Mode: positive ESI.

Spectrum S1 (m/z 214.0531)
55.055	22	C4H7+
70.066	62	C4H8N+
72.081	289
79.055	24	C6H7+
81.070	23	C6H9+
84.045	26	C4H6NO+
84.081	47	C5H10N+
86.097	137
116.071	97	C5H10NO2+
121.065	39	C8H9O+
125.060	30	C7H9O2+
127.087	72
128.070	26	C6H10NO2+
135.044	43	C8H7O2+
141.102	81
150.055	424	C8H8NO2+
150.090	34
153.055	107	C8H9O3+
166.050	61	C8H8NO3+
167.058	291	C8H9NO3+•
168.012	27	C7H6NO2S+
168.065	73	C8H10NO3+
168.101	31
169.097	64
183.035	46	C8H9NO2S+•
186.124	48
196.096	35
214.053	999	C9H12NO3S+ (precursor)
Identity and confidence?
C9H12NO3S+ fits the precursor and fragments; [M+H]+ of C9H11NO3S. Structure not assigned. Eluted at 0.6 min.

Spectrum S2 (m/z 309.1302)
55.055	31	C4H7+
83.086	38	C6H11+
84.081	154	C5H10N+
86.097	94	C5H12N+
101.060	38	C5H9O2+
126.091	56	C7H12NO+
130.086	67	C6H12NO2+
166.085	52
179.071	31
180.067	40
183.113	94	C9H15N2O2+
196.097	51
247.130	84	C11H15N6O+
248.126	38
291.120	673	C12H15N6O3+
291.169	41
309.131	999	C12H17N6O4+ (precursor)
What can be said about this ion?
C12H17N6O4+ fits the precursor and fragments; [M+H]+ of C12H16N6O4. Structure not assigned. Eluted at 2.7 min.

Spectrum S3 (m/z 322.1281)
55.055	299	C4H7+
59.050	57	C3H7O+
83.050	175	C5H7O+
84.081	18
88.052	19
101.060	527	C5H9O2+
108.081	31	C7H10N+
138.091	23	C8H12NO+
146.060	63	C9H8NO+
164.070	25	C9H10NO2+
176.070	36	C10H10NO2+
178.086	536	C10H12NO2+
179.089	27
180.101	28	C10H14NO2+
190.049	20
196.096	62	C10H14NO3+
204.065	41	C11H10NO3+
204.138	95	C13H18NO+
222.076	154	C11H12NO4+
222.149	79	C13H20NO2+
243.148	27
276.123	66	C15H18NO4+
278.139	183	C15H20NO4+
288.182	16
290.102	30	C15H16NO5+
303.169	63
304.118	53	C16H18NO5+
322.128	999	C16H20NO6+ (precursor)
Which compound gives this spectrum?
Ion formula C16H20NO6+; adduct and structure open. Estimated probability 0.98. Eluted at 2.8 min.

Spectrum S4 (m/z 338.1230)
55.055	274	C4H7+
72.081	37	C4H10N+
83.050	137	C5H7O+
84.081	110	C5H10N+
101.060	439	C5H9O2+
110.072	38
134.096	62	C9H12N+
160.040	54	C9H6NO2+
162.054	51	C9H8NO2+
192.065	56	C10H10NO3+
194.081	234	C10H12NO3+
227.856	43
238.070	172	C11H12NO5+
294.132	135
338.123	999	C16H20NO7+ (precursor)
Which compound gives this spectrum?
Ion formula C16H20NO7+; adduct and structure open. Estimated probability 0.96. Eluted at 2.4 min.

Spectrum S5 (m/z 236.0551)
84.960	52
162.055	133	C9H8NO2+
171.983	44
190.049	61
208.060	999	C10H10NO4+
209.064	45
236.055	740	C11H10NO5+ (precursor)
What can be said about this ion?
Ion C11H10NO5+, likely [M+H]+ of C11H9NO5; structure open. Estimated probability 1.00. Eluted at 1.1 min.

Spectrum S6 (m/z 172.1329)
55.055	9
67.055	8
69.071	7
70.066	14	C4H8N+
71.050	6
72.081	13
81.070	6
82.066	6
83.050	46	C5H7O+
84.045	7
84.081	12
95.086	12
98.060	6
100.076	17	C5H10NO+
109.101	12
110.097	333	C7H12N+
111.081	47	C7H11O+
111.100	11
112.076	14	C6H10NO+
112.112	6
116.071	6
126.055	7
126.091	11
130.086	6
154.086	40
154.122	170	C9H16NO+
155.126	7
172.133	999	C9H18NO2+ (precursor)
Annotation?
Ion formula C9H18NO2+; adduct and structure open. Estimated probability 1.00. Eluted at 0.4 min.

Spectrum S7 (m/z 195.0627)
56.965	43
58.066	279
84.960	89
107.049	123	C7H7O+
131.085	62
135.044	999	C8H7O2+
135.081	55
136.048	115
153.055	52	C8H9O3+
195.062	235	C8H12NaO4+ (precursor)
Which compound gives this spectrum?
Ion formula C8H12NaO4+; adduct and structure open. Another ion of the same compound would help confirm this. Estimated probability 0.93. Eluted at 2.1 min.

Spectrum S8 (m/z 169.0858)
55.055	111	C4H7+
56.966	50
67.055	74	C5H7+
79.055	98	C6H7+
81.070	811	C6H9+
84.887	64
91.055	96	C7H7+
93.070	62	C7H9+
95.014	51	C5H3O2+
95.086	118	C7H11+
99.008	48	C4H3O3+
99.080	50	C6H11O+
107.049	61	C7H7O+
109.065	999	C7H9O+
110.060	75
110.068	67
110.096	60
123.044	61	C7H7O2+
123.080	238	C8H11O+
124.075	53
127.039	210	C6H7O3+
137.059	170	C8H9O2+
137.069	60
138.091	78
139.075	92	C8H11O2+
151.075	110	C9H11O2+
152.071	106
169.085	287	C9H13O3+ (precursor)
Which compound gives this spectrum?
Ion C9H13O3+, likely [M+H]+ of C9H12O3; structure open. Estimated probability 0.82. Eluted at 2.1 min.

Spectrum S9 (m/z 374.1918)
72.081	74	C4H10N+
84.081	118	C5H10N+
86.097	131	C5H12N+
90.055	444	C3H8NO2+
123.875	60
129.103	87	C6H13N2O+
132.077	470	C4H10N3O2+
159.113	146	C7H15N2O2+
188.068	76	C6H10N3O4+
356.181	161	C16H26N3O6+
374.191	999	C16H28N3O7+ (precursor)
Which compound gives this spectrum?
Formula only (level 4): C16H27N3O7, [M+H]+. Eluted at 2.4 min.

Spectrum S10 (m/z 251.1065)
64.886	18
91.055	21
103.913	20
105.070	28
107.049	999	C7H7O+
108.053	23
131.086	23
135.080	21
145.064	22
145.075	20
145.100	31
149.096	29
157.064	101	C11H9O+
158.072	50
159.117	27
169.100	36
187.112	62
191.106	35
195.116	33
205.121	34
209.132	22
210.067	46
223.075	31
223.113	32
233.096	149	C17H13O+
233.116	42
236.083	70
251.106	538	C17H15O2+ (precursor)
Identity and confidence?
Ion formula C17H15O2+; adduct and structure open. Estimated probability 0.99. Eluted at 2.7 min.

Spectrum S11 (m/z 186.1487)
60.045	8	C2H6NO+
67.055	13	C5H7+
70.066	22	C4H8N+
72.081	8	C4H10N+
82.065	7	C5H8N+
83.049	14	C5H7O+
84.045	15	C4H6NO+
84.081	18	C5H10N+
86.097	29	C5H12N+
96.045	17	C5H6NO+
98.060	15	C5H8NO+
105.004	12
111.081	8	C7H11O+
112.076	11	C6H10NO+
124.112	168	C8H14N+
126.055	25
126.091	14	C7H12NO+
128.071	11	C6H10NO2+
129.102	8
138.055	73
139.123	17
140.071	38
140.107	13	C8H14NO+
144.065	36
167.053	9
168.066	8
168.138	116	C10H18NO+
186.149	999	C10H20NO2+ (precursor)
Best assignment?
Ion C10H20NO2+, likely [M+H]+ of C10H19NO2; structure open. Estimated probability 0.95. Eluted at 0.5 min.

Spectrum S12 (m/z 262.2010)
55.055	47	C4H7+
70.066	264	C4H8N+
79.055	45	C6H7+
84.081	184	C5H10N+
86.097	129	C5H12N+
100.076	50	C5H10NO+
101.060	69	C5H9O2+
112.076	164	C6H10NO+
120.081	55	C8H10N+
126.091	47	C7H12NO+
130.086	213	C6H12NO2+
135.031	42
146.149	41
170.167	43
198.185	56	C12H24NO+
226.180	92	C13H24NO2+
244.191	56	C13H26NO3+
262.201	999	C13H28NO4+ (precursor)
Identity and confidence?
Best ion formula, uncertain: C13H28NO4+. Estimated probability 0.86. Eluted at 2.5 min.

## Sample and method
Sample origin: Rattus norvegicus
Acquired on: Q Exactive
Study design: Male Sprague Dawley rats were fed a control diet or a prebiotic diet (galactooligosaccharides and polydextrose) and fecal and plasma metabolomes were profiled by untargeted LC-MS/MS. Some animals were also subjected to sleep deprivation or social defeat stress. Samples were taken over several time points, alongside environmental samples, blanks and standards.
Strain: Sprague Dawley
Material: feces
Time: time point 2
Treatment: control diet
Method: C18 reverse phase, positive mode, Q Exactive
Latitude and longitude as deposited: 42.06 N, 87.67 W
Extract: methanol-water methanol-water (1:1)
Data set: ONR Primary - Stool and Plasma
MassIVE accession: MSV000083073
